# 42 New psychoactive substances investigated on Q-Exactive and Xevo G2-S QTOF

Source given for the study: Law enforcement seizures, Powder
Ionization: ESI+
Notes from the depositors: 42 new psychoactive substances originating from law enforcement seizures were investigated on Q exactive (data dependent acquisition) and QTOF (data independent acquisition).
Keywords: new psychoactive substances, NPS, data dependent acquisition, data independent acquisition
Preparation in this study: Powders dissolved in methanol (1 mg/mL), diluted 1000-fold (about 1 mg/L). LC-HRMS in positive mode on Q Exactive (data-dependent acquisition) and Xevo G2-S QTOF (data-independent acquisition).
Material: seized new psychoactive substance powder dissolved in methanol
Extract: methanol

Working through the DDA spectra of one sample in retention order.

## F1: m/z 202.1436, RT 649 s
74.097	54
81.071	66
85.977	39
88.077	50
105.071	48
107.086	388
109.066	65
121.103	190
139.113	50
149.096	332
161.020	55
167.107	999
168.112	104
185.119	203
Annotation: C10H20NO3+; most likely C10H16O3 as [M+NH4]+. No structure assigned.
Candidates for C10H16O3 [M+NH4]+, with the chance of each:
  CC(=O)CCCCC1CCC(=O)O1 (in silico) (0.17)
  CC(=O)CCC1CC(=O)OC1(C)C (0.03)
  6,6-dimethyl-5-(2-oxopropyl)oxan-2-one, CC(=O)CC1CCC(=O)OC1(C)C (0.03)
  none of these (0.77)
Peaks:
  81.071 = C6H9+
  105.071 = C8H9+
  107.086 = C8H11+
  109.066 = C7H9O+
  121.103 = C9H13+
  139.113 = C9H15O+
  149.096 = C10H13O+
  167.107 = C10H15O2+
  185.119 = C10H17O3+

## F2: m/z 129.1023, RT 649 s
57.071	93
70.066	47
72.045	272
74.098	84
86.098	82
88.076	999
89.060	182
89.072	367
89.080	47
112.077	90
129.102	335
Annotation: The ion is C6H13N2O+.
Peaks:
  57.071 = C4H9+
  70.066 = C4H8N+
  72.045 = C3H6NO+
  74.098 = C4H12N+
  86.098 = C5H12N+
  88.076 = C4H10NO+
  89.072 = C3H9N2O+
  112.077 = C6H10NO+
  129.102 = C6H13N2O+ (precursor)

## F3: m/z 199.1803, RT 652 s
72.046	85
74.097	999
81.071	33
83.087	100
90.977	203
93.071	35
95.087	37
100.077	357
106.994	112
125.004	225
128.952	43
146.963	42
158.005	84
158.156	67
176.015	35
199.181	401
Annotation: C11H23N2O+; most likely C11H22N2O as [M+H]+. No structure assigned.
Candidates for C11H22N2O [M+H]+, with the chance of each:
  3-cyclohexyl-1,1-diethylurea, CCN(CC)C(=O)NC1CCCCC1 (0.36)
  none of these (0.64)
Peaks:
  72.046 = C3H6NO+
  74.097 = C4H12N+
  83.087 = C6H11+
  100.077 = C5H10NO+
  158.156 = C9H20NO+
  199.181 = C11H23N2O+ (precursor)

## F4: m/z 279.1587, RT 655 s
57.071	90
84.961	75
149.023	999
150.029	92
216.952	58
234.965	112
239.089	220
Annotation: C16H23O4+; most likely C16H22O4 as [M+H]+. No structure assigned.
Candidates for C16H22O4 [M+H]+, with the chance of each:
  Dibutyl phthalate, CCCCOC(=O)c1ccccc1C(=O)OCCCC (0.30)
  Diisobutyl phthalate, CC(C)COC(=O)c1ccccc1C(=O)OCC(C)C (0.15)
  MEHP, CCCCC(CC)COC(=O)c1ccccc1C(=O)O (0.03)
  none of these (0.52)
Peaks:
  57.071 = C4H9+
  149.023 = C8H5O3+

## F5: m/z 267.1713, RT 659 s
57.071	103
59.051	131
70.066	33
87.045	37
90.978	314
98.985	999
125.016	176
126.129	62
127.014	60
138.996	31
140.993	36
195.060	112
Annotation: C12H28O4P+; most likely C12H27O4P as [M+H]+. No structure assigned.
Candidates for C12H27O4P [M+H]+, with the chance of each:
  Tributyl phosphate, CCCCOP(=O)(OCCCC)OCCCC (0.24)
  Triisobutyl phosphate, CC(C)COP(=O)(OCC(C)C)OCC(C)C (0.09)
  none of these (0.67)
Peaks:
  57.071 = C4H9+
  59.051 = C3H7O+
  98.985 = H4O4P+

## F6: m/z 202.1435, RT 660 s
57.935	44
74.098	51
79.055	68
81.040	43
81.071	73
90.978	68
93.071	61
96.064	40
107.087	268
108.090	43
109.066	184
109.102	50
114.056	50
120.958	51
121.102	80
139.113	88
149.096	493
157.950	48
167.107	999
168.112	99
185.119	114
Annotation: C10H20NO3+; most likely C10H16O3 as [M+NH4]+. No structure assigned. Class: Lactones.
Candidates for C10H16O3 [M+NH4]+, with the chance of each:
  CC(=O)CCCCC1CCC(=O)O1 (in silico) (0.17)
  CC(=O)CCC1CC(=O)OC1(C)C (0.03)
  6,6-dimethyl-5-(2-oxopropyl)oxan-2-one, CC(=O)CC1CCC(=O)OC1(C)C (0.03)
  none of these (0.77)
Peaks:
  79.055 = C6H7+
  81.071 = C6H9+
  93.071 = C7H9+
  107.087 = C8H11+
  109.066 = C7H9O+
  109.102 = C8H13+
  121.102 = C9H13+
  139.113 = C9H15O+
  149.096 = C10H13O+
  167.107 = C10H15O2+
  185.119 = C10H17O3+

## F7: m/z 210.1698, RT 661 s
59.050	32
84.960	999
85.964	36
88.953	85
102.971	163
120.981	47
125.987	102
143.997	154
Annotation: Not annotated.

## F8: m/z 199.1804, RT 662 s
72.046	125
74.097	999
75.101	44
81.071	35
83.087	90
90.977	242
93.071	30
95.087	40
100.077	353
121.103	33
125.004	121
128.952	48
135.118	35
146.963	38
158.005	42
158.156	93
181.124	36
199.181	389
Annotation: C11H23N2O+; most likely C11H22N2O as [M+H]+. No structure assigned. Class: Organic carbonic acids and derivatives.
Candidates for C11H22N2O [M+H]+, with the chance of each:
  3-cyclohexyl-1,1-diethylurea, CCN(CC)C(=O)NC1CCCCC1 (0.20)
  none of these (0.80)
Peaks:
  72.046 = C3H6NO+
  74.097 = C4H12N+
  83.087 = C6H11+
  95.087 = C7H11+
  100.077 = C5H10NO+
  199.181 = C11H23N2O+ (precursor)

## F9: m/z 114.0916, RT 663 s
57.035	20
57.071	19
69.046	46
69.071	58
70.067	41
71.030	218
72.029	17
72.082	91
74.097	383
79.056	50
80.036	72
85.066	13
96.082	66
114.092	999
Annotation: C6H12NO+; most likely C6H11NO as [M+H]+. No structure assigned.
Candidates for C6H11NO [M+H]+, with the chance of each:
  Caprolactam, OC1=NCCCCC1 (0.39)
  azepan-4-one, O=C1CCCNCC1 (0.03)
  2-Acetylpyrrolidine, CC(=O)C1CCCN1 (0.03)
  none of these (0.55)
Peaks:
  57.035 = C3H5O+
  57.071 = C4H9+
  69.071 = C5H9+
  70.067 = C4H8N+
  72.082 = C4H10N+
  79.056 = C6H7+
  96.082 = C6H10N+
  114.092 = C6H12NO+ (precursor)

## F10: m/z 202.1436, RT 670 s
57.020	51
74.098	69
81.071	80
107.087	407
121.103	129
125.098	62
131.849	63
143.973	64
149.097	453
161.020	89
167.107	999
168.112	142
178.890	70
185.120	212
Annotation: C10H20NO3+; most likely C10H16O3 as [M+NH4]+. No structure assigned.
Candidates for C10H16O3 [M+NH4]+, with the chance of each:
  CC(=O)CCCCC1CCC(=O)O1 (in silico) (0.17)
  CC(=O)CCC1CC(=O)OC1(C)C (0.03)
  6,6-dimethyl-5-(2-oxopropyl)oxan-2-one, CC(=O)CC1CCC(=O)OC1(C)C (0.03)
  none of these (0.77)
Peaks:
  81.071 = C6H9+
  107.087 = C8H11+
  121.103 = C9H13+
  125.098 = C8H13O+
  149.097 = C10H13O+
  167.107 = C10H15O2+

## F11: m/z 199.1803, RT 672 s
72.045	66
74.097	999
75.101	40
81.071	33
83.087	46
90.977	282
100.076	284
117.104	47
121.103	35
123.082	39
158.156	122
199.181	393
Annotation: C11H23N2O+; most likely C11H22N2O as [M+H]+. No structure assigned.
Candidates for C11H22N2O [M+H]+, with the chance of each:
  3-cyclohexyl-1,1-diethylurea, CCN(CC)C(=O)NC1CCCCC1 (0.20)
  none of these (0.80)
Peaks:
  72.045 = C3H6NO+
  74.097 = C4H12N+
  83.087 = C6H11+
  100.076 = C5H10NO+
  117.104 = C5H13N2O+
  199.181 = C11H23N2O+ (precursor)

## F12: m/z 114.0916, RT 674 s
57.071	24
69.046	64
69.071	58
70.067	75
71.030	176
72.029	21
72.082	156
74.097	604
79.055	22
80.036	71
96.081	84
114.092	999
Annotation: C6H12NO+; most likely C6H11NO as [M+H]+. No structure assigned.
Candidates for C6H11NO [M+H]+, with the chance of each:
  Caprolactam, OC1=NCCCCC1 (0.39)
  azepan-4-one, O=C1CCCNCC1 (0.03)
  2-Acetylpyrrolidine, CC(=O)C1CCCN1 (0.03)
  none of these (0.55)
Peaks:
  57.071 = C4H9+
  69.071 = C5H9+
  70.067 = C4H8N+
  72.082 = C4H10N+
  96.081 = C6H10N+
  114.092 = C6H12NO+ (precursor)

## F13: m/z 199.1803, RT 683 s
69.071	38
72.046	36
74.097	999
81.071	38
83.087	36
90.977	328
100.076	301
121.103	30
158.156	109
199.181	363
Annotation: C11H23N2O+; most likely C11H22N2O as [M+H]+. No structure assigned.
Candidates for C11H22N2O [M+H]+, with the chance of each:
  3-cyclohexyl-1,1-diethylurea, CCN(CC)C(=O)NC1CCCCC1 (0.20)
  none of these (0.80)
Peaks:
  74.097 = C4H12N+
  100.076 = C5H10NO+
  158.156 = C9H20NO+
  199.181 = C11H23N2O+ (precursor)

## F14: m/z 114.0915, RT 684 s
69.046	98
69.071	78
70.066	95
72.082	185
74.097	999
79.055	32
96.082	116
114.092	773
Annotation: The ion is C6H12NO+.
Peaks:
  69.071 = C5H9+
  70.066 = C4H8N+
  72.082 = C4H10N+
  96.082 = C6H10N+
  114.092 = C6H12NO+ (precursor)

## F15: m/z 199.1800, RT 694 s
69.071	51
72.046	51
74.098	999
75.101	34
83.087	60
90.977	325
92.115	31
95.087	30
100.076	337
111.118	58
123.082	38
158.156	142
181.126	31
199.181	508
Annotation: C11H23N2O+; most likely C11H22N2O as [M+H]+. No structure assigned.
Candidates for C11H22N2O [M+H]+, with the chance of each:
  3-cyclohexyl-1,1-diethylurea, CCN(CC)C(=O)NC1CCCCC1 (0.20)
  none of these (0.80)
Peaks:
  69.071 = C5H9+
  72.046 = C3H6NO+
  74.098 = C4H12N+
  83.087 = C6H11+
  100.076 = C5H10NO+
  111.118 = C8H15+
  199.181 = C11H23N2O+ (precursor)

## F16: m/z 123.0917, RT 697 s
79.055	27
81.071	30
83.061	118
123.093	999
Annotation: C7H11N2+; most likely C7H10N2 as [M+H]+. No structure assigned.
Peaks:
  79.055 = C6H7+
  81.071 = C6H9+
  83.061 = C4H7N2+
  123.093 = C7H11N2+ (precursor)

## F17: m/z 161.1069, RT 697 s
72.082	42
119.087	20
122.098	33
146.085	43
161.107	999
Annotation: The ion is C10H13N2+.
Candidates, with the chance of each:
  1,2,4-trimethylpyrrolo[3,2-b]pyridin-4-ium, Cc1cc2c(ccc[n+]2C)n1C as [M]+ (0.29)
  1,2,3-trimethylpyrrolo[1,2-a]pyrazin-2-ium, Cc1cn2cccc2c(C)[n+]1C as [M]+ (0.06)
  3-methyl-6-propan-2-ylpyrrolo[3,4-c]pyrrole, CC1=C2C=NC(C(C)C)=C2C=N1 as [M+H]+ (0.05)
  none of these (0.60)
Peaks:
  72.082 = C4H10N+
  119.087 = C9H11+
  122.098 = C8H12N+
  161.107 = C10H13N2+ (precursor)

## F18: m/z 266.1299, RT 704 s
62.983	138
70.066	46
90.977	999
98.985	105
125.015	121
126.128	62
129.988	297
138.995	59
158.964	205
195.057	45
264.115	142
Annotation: Unknown.
